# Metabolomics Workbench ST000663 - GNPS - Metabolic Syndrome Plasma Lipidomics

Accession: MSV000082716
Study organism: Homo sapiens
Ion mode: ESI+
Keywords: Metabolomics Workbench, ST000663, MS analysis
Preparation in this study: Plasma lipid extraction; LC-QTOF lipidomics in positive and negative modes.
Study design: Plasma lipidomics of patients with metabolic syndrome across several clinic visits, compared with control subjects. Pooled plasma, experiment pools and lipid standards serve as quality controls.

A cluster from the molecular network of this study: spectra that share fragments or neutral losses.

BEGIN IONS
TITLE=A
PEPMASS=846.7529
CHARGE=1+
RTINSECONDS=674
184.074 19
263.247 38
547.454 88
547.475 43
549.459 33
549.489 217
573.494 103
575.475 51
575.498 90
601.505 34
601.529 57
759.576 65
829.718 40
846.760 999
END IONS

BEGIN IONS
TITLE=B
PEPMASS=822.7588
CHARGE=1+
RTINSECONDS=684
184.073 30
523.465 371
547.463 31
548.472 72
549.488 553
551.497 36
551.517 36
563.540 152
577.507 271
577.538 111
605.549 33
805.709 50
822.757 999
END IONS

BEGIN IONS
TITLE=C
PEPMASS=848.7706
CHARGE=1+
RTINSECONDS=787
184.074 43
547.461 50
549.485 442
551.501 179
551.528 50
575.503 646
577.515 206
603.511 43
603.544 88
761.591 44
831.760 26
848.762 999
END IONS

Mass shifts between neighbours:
C = B +C2H2 (26.012)
C = A +H2 (2.018)

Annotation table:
C: [M+NH4]+ of TG 50:2, C53H98O6 (rule-based lipid annotation).
B: Peaks explained: 605.549 C39H73O4+, 563.540 C37H71O3+, 549.488 C35H65O4+. The ion is C51H100NO6+. Likely class: Glycerolipids. Confidence 1.00.
A: Fragment formulas: 549.489 C35H65O4+, 547.475 C35H63O4+. The ion is C53H100NO6+. Likely class: Glycerolipids. Confidence 1.00.
